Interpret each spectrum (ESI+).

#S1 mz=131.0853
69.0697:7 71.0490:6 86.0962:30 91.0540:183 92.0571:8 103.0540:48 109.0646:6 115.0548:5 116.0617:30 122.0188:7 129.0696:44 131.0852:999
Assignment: Fragment formulas: 103.0540 C8H7+, 91.0540 C7H7+. Formula only (level 4): ion C10H11+; adduct uncertain. tR 229 s.

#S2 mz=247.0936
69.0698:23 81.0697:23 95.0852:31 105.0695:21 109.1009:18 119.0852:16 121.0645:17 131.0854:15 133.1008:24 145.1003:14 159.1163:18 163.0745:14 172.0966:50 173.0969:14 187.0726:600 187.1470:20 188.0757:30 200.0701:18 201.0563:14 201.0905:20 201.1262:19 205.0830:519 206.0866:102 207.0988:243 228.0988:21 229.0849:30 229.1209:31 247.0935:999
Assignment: Ion C12H16NaO4+, likely [M+Na]+ of C12H16O4; structure open. tR 230 s.

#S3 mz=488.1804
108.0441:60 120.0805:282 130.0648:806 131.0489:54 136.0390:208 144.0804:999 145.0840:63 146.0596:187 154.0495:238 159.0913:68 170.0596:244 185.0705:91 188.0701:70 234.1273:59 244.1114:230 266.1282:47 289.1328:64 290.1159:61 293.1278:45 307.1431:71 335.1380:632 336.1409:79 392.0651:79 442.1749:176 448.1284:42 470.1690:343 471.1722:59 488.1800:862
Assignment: Ion C27H26N3O6+, likely [M+H]+ of C27H25N3O6; structure open. Likely class: Carboxylic acids and derivatives. tR 237 s.

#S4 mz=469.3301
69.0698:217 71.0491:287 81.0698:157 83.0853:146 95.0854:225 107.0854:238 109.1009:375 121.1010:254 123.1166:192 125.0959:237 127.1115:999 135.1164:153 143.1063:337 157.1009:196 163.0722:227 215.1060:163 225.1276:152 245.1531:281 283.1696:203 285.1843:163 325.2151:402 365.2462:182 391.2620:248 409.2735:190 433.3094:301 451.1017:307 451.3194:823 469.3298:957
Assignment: Composition C30H45O4+; not identified further. tR 244 s.

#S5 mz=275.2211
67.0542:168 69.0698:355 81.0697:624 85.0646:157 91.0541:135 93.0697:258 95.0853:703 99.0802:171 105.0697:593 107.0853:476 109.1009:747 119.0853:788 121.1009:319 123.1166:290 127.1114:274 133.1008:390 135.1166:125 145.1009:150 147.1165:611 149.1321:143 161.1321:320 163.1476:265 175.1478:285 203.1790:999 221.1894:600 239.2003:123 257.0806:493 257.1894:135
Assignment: Fragment formulas: 203.1790 C15H23+, 119.0853 C9H11+. Ion C15H31O4+, likely [M+H]+ of C15H30O4; structure open. tR 249 s.

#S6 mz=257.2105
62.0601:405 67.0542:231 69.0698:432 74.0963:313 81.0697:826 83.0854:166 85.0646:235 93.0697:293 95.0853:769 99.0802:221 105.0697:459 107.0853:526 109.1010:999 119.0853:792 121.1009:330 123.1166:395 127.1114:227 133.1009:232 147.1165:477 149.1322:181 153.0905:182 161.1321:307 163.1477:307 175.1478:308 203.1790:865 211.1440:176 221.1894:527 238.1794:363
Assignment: Peaks explained: 203.1790 C15H23+, 119.0853 C9H11+, 109.1010 C8H13+, 81.0697 C6H9+. Composition C15H29O3+; not identified further. tR 250 s.

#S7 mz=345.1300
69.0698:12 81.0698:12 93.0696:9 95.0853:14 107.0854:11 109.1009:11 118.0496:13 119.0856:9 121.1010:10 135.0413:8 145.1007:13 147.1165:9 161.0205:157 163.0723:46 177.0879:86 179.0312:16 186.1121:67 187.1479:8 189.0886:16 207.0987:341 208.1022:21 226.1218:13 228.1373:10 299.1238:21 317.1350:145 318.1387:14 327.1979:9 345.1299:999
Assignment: Ion C17H22NaO6+, likely [M+Na]+ of C17H22O6; structure open. tR 252 s.

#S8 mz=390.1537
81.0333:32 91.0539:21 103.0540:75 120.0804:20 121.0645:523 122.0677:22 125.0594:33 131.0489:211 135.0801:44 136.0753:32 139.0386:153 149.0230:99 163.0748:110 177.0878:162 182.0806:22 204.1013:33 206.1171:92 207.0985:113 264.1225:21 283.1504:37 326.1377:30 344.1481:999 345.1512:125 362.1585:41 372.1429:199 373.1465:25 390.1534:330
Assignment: Fragments: 344.1481 C19H22NO5+, 121.0645 C8H9O+. Ion C20H24NO7+, likely [M+H]+ of C20H23NO7; structure open. tR 259 s.

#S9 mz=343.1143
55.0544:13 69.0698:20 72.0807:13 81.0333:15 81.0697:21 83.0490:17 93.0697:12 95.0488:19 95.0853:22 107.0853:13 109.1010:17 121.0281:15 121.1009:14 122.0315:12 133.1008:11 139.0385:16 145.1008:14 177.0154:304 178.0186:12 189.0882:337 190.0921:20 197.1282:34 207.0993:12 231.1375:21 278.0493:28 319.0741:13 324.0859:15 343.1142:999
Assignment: Ion C17H20NaO6+, likely [M+Na]+ of C17H20O6; structure open. tR 265 s.

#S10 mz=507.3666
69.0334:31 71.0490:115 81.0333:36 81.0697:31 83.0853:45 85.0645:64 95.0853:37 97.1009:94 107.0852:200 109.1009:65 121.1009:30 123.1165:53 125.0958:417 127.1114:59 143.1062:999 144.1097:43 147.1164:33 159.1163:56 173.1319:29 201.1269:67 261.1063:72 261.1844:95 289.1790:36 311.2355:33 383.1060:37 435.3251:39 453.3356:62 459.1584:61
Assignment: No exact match. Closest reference: Cycloastragenol, CC(C)(O)C1CCC(C)(C2C(O)CC3(C)C4CC(O)C5C(C)(C)C(O)CCC56CC46CCC23C)O1 ([M+H]+ 491.3731), shifted by +15.9949 (+O). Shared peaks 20, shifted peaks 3. Ion C30H51O6+, neutral C30H50O6. Reads as an extra oxygen (hydroxylated or oxidized form). Treat the relationship as a lead only. tR 268 s.

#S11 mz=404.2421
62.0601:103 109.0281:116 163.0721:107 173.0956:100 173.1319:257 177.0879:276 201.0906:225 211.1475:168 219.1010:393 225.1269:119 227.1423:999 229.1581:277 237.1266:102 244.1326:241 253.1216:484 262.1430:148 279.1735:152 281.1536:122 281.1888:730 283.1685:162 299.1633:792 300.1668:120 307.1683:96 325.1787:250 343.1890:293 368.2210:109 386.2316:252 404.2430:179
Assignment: Peaks explained: 343.1890 C21H27O4+, 299.1633 C19H23O3+, 281.1888 C20H25O+, 229.1581 C16H21O+, 227.1423 C16H19O+, 219.1010 C13H15O3+. Ion C23H34NO5+, likely [M+H]+ of C23H33NO5; structure open. tR 274 s.

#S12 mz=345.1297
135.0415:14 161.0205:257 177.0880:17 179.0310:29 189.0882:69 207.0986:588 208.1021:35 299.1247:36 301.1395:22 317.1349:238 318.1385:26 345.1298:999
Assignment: Assigned ions: 317.1349 C16H22NaO5+, 207.0986 C10H16NaO3+, 189.0882 C10H14NaO2+, 161.0205 C7H6NaO3+. Ion C17H22NaO6+, likely [M+Na]+ of C17H22O6; structure open. tR 278 s.

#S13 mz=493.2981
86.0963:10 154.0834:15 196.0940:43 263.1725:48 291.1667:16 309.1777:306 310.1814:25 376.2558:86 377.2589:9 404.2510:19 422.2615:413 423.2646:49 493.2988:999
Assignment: Ion C23H42N4NaO6+, likely [M+Na]+ of C23H42N4O6; structure open. tR 279 s.

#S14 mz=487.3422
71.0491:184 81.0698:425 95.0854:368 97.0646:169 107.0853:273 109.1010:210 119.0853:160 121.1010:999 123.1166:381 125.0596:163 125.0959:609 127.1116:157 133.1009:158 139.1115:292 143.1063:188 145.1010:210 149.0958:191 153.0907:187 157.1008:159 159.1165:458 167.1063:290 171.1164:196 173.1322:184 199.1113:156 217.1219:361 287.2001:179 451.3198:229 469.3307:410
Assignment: Composition C30H47O5+; not identified further. tR 289 s.

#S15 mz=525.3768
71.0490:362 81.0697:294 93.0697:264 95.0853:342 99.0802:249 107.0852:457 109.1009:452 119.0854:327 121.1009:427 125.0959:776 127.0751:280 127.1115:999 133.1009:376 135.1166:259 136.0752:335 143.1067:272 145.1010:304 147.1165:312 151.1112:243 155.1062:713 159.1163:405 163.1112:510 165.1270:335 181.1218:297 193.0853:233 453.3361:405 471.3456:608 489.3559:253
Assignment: Level 4: C30H52O7 | [M+H]+. tR 303 s.

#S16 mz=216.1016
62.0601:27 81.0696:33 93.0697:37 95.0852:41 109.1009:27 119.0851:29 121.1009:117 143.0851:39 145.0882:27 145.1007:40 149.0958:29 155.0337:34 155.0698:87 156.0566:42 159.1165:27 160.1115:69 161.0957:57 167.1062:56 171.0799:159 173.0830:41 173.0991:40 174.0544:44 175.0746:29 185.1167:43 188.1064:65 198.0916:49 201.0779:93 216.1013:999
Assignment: Peaks explained: 188.1064 C12H14NO+, 171.0799 C12H11O+, 160.1115 C11H14N+. Ion formula probably C13H14NO2+. tR 308 s.

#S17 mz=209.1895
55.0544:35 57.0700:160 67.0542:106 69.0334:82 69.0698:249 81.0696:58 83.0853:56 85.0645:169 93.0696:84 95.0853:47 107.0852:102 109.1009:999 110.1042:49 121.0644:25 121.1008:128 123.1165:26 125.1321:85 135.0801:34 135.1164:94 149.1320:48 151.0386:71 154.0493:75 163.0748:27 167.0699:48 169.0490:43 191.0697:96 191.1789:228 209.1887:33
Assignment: Peaks explained: 191.1789 C14H23+, 109.1009 C8H13+, 85.0645 C5H9O+, 69.0698 C5H9+, 67.0542 C5H7+, 57.0700 C4H9+. Composition C14H25O+; not identified further. tR 309 s.

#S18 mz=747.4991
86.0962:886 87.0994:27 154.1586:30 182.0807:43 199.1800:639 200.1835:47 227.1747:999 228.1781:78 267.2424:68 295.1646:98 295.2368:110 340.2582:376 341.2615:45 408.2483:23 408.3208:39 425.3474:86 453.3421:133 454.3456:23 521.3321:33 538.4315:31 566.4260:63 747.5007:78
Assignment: Ion C39H67N6O8+, likely [M+H]+ of C39H66N6O8; structure open. Likely class: Polypeptides. tR 313 s.

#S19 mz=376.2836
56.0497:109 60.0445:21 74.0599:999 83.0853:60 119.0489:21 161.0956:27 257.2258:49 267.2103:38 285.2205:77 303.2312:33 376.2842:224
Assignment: Composition C23H38NO3+; not identified further. tR 319 s.

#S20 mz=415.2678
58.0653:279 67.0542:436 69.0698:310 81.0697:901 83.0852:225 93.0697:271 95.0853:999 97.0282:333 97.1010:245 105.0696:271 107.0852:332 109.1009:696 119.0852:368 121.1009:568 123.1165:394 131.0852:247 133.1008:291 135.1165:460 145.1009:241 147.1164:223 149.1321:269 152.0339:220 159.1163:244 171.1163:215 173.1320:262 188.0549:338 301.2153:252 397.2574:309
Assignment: Ion C22H39O7+, likely [M+H]+ of C22H38O7; structure open. tR 322 s.

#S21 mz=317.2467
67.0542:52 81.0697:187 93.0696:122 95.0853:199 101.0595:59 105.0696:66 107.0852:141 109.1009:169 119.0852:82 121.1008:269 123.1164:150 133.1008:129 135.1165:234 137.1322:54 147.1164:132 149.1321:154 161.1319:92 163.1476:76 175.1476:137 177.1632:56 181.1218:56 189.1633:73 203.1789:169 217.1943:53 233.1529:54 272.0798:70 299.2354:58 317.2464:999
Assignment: Assigned ions: 135.1165 C10H15+, 109.1009 C8H13+, 95.0853 C7H11+, 81.0697 C6H9+. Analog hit: Lithocholic acid | CC(CCC(=O)O)C1CCC2C3CCC4CC(O)CCC4(C)C3CCC12C | [M+H-H2O]+ | delta -42.0470 | -C3H6. (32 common, 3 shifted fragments) That gives C21H33O2+. The formula is firmer than the structure. tR 329 s.

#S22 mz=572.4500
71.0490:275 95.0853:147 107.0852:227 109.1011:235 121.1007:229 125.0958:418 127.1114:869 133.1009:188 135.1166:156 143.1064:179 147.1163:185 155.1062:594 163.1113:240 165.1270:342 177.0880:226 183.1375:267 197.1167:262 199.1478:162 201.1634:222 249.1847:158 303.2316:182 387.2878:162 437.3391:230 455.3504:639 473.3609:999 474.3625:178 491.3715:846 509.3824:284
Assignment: Assigned ions: 491.3715 C30H51O5+, 473.3609 C30H49O4+, 455.3504 C30H47O3+, 127.1114 C8H15O+. Ion C32H62NO7+, likely [M+NH4]+ of C32H58O7; structure open. Likely class: Prenol lipids. tR 340 s.

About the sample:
Source: Alternaria
Mass spectrometer: Q Exactive
Study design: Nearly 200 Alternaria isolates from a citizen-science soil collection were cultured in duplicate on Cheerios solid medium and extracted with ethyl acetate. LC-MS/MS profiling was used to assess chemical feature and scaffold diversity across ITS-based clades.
Material: fungal culture extract
Method: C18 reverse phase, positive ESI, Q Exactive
Extract: ethyl acetate
Time: 3 weeks
Data set: Chemical and Genetic Fungal Diversity
MassIVE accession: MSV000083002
